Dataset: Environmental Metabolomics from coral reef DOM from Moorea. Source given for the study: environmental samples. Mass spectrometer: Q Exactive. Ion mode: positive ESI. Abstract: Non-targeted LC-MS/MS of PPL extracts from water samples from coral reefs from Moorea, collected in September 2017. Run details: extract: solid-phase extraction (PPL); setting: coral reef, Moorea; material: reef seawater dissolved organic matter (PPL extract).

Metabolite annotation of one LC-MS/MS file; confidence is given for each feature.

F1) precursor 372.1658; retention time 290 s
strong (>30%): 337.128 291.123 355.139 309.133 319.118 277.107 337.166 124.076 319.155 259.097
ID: Ion formula C17H26NO8+; adduct and structure open. Estimated probability 1.00.
Annotated peaks: 355.139 C17H23O8+ (loss of NH3) | 337.128 C17H21O7+ (loss of H2O + NH3) | 319.118 C17H19O6+ (loss of 2 H2O + NH3) | 309.133 C16H21O6+ (loss of CH5NO2) | 291.123 C16H19O5+ (loss of CH7NO3) | 277.107 C15H17O5+ (loss of C2H9NO3) | 259.097 C15H15O4+

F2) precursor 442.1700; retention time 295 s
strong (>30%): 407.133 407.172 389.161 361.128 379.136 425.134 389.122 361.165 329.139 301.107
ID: Ion formula C20H28NO10+; adduct and structure open. Estimated probability 0.99.
Annotated peaks: 407.133 C20H23O9+ (loss of H2O + NH3) | 361.128 C19H21O7+ (loss of CH7NO3) | 329.139 C19H21O5+ | 301.107 C17H17O5+

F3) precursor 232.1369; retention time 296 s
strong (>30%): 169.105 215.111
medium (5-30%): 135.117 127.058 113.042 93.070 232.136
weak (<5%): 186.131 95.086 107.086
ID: Ion formula C11H22NO2S+; adduct and structure open. Class: Carboxylic acids and derivatives. Estimated probability 0.99.
Annotated peaks: 232.136 precursor | 215.111 C11H19O2S+ (loss of NH3) | 186.131 C10H20NS+ (loss of CH2O2) | 169.105 C10H17S+ (loss of CH5NO2) | 135.117 C10H15+ (loss of CH7NO2S) | 127.058 C7H11S+ | 113.042 C6H9S+ | 107.086 C8H11+ | 95.086 C7H11+ | 93.070 C7H9+

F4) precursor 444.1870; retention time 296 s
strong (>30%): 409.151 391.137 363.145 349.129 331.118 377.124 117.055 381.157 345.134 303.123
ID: Likely formula C20H26O10 ([M+NH4]+, ion C20H30NO10+). Estimated probability 0.98.
Annotated peaks: 409.151 C20H25O9+ (loss of H2O + NH3) | 377.124 C19H21O8+ (loss of CH9NO2) | 363.145 C19H23O7+ (loss of CH7NO3) | 349.129 C18H21O7+ (loss of C2H9NO3) | 345.134 C19H21O6+ (loss of CH9NO4) | 331.118 C18H19O6+ | 303.123 C17H19O5+ | 117.055 C5H9O3+

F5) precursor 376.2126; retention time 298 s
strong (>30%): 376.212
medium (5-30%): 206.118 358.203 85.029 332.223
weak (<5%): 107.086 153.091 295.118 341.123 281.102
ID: Likely formula C21H29NO5 ([M+H]+, ion C21H30NO5+). Estimated probability 0.75.
Annotated peaks: 376.212 precursor | 358.203 C21H28NO4+ (loss of H2O) | 332.223 C20H30NO3+ (loss of CO2) | 206.118 C12H16NO2+ | 153.091 C9H13O2+ | 107.086 C8H11+ | 85.029 C4H5O2+

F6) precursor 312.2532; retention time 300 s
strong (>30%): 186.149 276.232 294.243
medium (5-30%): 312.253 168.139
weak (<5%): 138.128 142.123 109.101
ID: Likely formula C18H33NO3 ([M+H]+, ion C18H34NO3+). Estimated probability 0.87.
Annotated peaks: 312.253 precursor | 294.243 C18H32NO2+ (loss of H2O) | 276.232 C18H30NO+ (loss of 2 H2O) | 186.149 C10H20NO2+ | 168.139 C10H18NO+

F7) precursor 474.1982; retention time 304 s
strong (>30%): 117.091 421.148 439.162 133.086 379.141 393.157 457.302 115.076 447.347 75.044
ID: Ion formula C21H32NO11+; adduct and structure open. Estimated probability 0.93.
Annotated peaks: 439.162 C21H27O10+ (loss of H2O + NH3) | 133.086 C6H13O3+ | 117.091 C6H13O2+ | 115.076 C6H11O2+ | 75.044 C3H7O2+

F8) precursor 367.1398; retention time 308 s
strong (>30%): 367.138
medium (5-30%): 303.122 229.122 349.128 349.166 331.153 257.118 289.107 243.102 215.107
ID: Best ion formula, uncertain: C18H23O8+. Possibly formed in the source. Estimated probability 0.78.
Annotated peaks: 367.138 precursor | 349.128 C18H21O7+ (loss of H2O) | 303.122 C17H19O5+ (loss of CH2O2 + H2O) | 289.107 C16H17O5+ (loss of C2H6O3) | 257.118 C16H17O3+ | 243.102 C15H15O3+ | 229.122 C15H17O2+ | 215.107 C14H15O2+

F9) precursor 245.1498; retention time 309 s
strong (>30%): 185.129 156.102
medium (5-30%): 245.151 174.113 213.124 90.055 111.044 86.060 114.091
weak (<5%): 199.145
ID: Likely formula C11H20N2O4 ([M+H]+, ion C11H21N2O4+). Class: Carboxylic acids and derivatives. Estimated probability 0.98.
Annotated peaks: 245.151 precursor | 213.124 C10H17N2O3+ (loss of CH4O) | 199.145 C10H19N2O2+ (loss of CH2O2) | 185.129 C9H17N2O2+ (loss of C2H4O2) | 174.113 C8H16NO3+ (loss of C3H5NO) | 156.102 C8H14NO2+ (loss of C3H7NO2) | 114.091 C6H12NO+ | 111.044 C6H7O2+ | 90.055 C3H8NO2+ | 86.060 C4H8NO+

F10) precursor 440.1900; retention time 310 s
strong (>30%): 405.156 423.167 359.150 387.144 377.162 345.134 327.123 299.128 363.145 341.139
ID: Likely formula C21H26O9 ([M+NH4]+, ion C21H30NO9+). Estimated probability 0.93.
Annotated peaks: 405.156 C21H25O8+ (loss of H2O + NH3) | 387.144 C21H23O7+ (loss of 2 H2O + NH3) | 363.145 C19H23O7+ (loss of C2H7NO2) | 359.150 C20H23O6+ (loss of CH7NO3) | 345.134 C19H21O6+ (loss of C2H9NO3) | 341.139 C20H21O5+ (loss of CH9NO4) | 327.123 C19H19O5+ | 299.128 C18H19O4+

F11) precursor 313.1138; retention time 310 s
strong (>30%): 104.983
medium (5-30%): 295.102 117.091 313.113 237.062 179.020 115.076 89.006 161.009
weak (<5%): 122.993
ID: Likely formula C12H24O5S2 ([M+H]+, ion C12H25O5S2+). Estimated probability 0.93.
Annotated peaks: 313.113 precursor | 237.062 C9H17O3S2+ (loss of C3H8O2) | 179.020 C6H11O2S2+ | 161.009 C6H9OS2+ | 122.993 C3H7OS2+ | 117.091 C6H13O2+ | 115.076 C6H11O2+ | 89.006 C3H5OS+

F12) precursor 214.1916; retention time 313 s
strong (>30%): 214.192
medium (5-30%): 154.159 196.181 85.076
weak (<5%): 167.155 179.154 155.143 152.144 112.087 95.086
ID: Ion formula C11H24N3O+; adduct and structure open. Estimated probability 0.98.
Annotated peaks: 214.192 precursor | 196.181 C11H22N3+ (loss of H2O) | 179.154 C11H19N2+ (loss of H2O + NH3) | 167.155 C10H19N2+ (loss of CH5NO) | 155.143 C10H19O+ (loss of CH5N3) | 154.159 C10H20N+ (loss of CH4N2O) | 152.144 C10H18N+ (loss of CH6N2O) | 112.087 C5H10N3+ | 95.086 C7H11+ | 85.076 C4H9N2+

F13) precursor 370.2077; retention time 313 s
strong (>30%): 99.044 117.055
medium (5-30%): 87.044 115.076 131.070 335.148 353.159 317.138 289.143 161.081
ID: Likely formula C15H28O9 ([M+NH4]+, ion C15H32NO9+). Class: Carboxylic acids and derivatives. Estimated probability 0.97.
Annotated peaks: 161.081 C7H13O4+ | 131.070 C6H11O3+ | 117.055 C5H9O3+ | 115.076 C6H11O2+ | 99.044 C5H7O2+ | 87.044 C4H7O2+
Chance of each structure for C15H28O9 [M+NH4]+: COC(=O)CCOCCOCCOCCOCCOCCC(=O)O, p=0.10 | COC(=O)CCOCCOCCOCCOCCOCC(=O)OC, p=0.04 | something else, p=0.86

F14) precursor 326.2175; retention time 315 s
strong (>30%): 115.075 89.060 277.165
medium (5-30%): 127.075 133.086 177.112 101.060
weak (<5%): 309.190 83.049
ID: Likely formula C14H28O7 ([M+NH4]+, ion C14H32NO7+). Estimated probability 0.99.
Annotated peaks: 277.165 C13H25O6+ (loss of CH7NO) | 177.112 C8H17O4+ | 133.086 C6H13O3+ | 127.075 C7H11O2+ | 115.075 C6H11O2+ | 101.060 C5H9O2+ | 89.060 C4H9O2+

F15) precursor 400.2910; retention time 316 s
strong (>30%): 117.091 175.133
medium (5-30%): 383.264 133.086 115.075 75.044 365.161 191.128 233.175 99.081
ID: Likely formula C18H38O8 ([M+NH4]+, ion C18H42NO8+). Estimated probability 0.95.
Annotated peaks: 383.264 C18H39O8+ (loss of NH3) | 191.128 C9H19O4+ | 175.133 C9H19O3+ | 133.086 C6H13O3+ | 117.091 C6H13O2+ | 115.075 C6H11O2+ | 99.081 C6H11O+ | 75.044 C3H7O2+
Chance of each structure for C18H38O8 [M+NH4]+: CC(CO)OCC(C)OCC(C)OCC(C)OCC(C)OCC(O)CO (in silico), p=0.07 | CC(O)COC(C)COC(C)COC(C)COC(C)COCC(O)CO (in silico), p=0.04 | something else, p=0.89

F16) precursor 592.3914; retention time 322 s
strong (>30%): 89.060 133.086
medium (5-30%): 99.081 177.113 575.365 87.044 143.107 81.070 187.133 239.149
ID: Likely formula C26H54O13 ([M+NH4]+, ion C26H58NO13+). Class: Organooxygen compounds. Estimated probability 0.99.
Annotated peaks: 575.365 C26H55O13+ (loss of NH3) | 239.149 C10H23O6+ | 187.133 C10H19O3+ | 177.113 C8H17O4+ | 143.107 C8H15O2+ | 133.086 C6H13O3+ | 99.081 C6H11O+ | 89.060 C4H9O2+ | 87.044 C4H7O2+ | 81.070 C6H9+

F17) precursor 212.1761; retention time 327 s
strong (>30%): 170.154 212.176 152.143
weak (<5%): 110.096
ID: Ion formula C11H22N3O+; adduct and structure open. Estimated probability 0.98.
Annotated peaks: 212.176 precursor | 170.154 C10H20NO+ (loss of CH2N2) | 152.143 C10H18N+ (loss of CH4N2O)

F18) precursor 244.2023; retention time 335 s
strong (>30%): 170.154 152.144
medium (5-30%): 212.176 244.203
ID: Ion formula C12H26N3O2+; adduct and structure open. Estimated probability 0.98.
Annotated peaks: 244.203 precursor | 212.176 C11H22N3O+ (loss of CH4O) | 170.154 C10H20NO+ (loss of C2H6N2O) | 152.144 C10H18N+ (loss of C2H8N2O2)

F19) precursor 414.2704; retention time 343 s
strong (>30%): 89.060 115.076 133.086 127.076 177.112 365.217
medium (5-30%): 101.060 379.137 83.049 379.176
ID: Likely formula C18H36O9 ([M+NH4]+, ion C18H40NO9+). Estimated probability 0.99.
Annotated peaks: 365.217 C17H33O8+ (loss of CH7NO) | 177.112 C8H17O4+ | 133.086 C6H13O3+ | 127.076 C7H11O2+ | 115.076 C6H11O2+ | 101.060 C5H9O2+ | 89.060 C4H9O2+ | 83.049 C5H7O+

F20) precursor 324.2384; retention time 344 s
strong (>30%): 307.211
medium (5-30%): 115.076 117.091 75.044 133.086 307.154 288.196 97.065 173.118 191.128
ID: Likely formula C15H30O6 ([M+NH4]+, ion C15H34NO6+). Estimated probability 0.96.
Annotated peaks: 307.211 C15H31O6+ (loss of NH3) | 191.128 C9H19O4+ | 173.118 C9H17O3+ | 133.086 C6H13O3+ | 117.091 C6H13O2+ | 115.076 C6H11O2+ | 97.065 C6H9O+ | 75.044 C3H7O2+
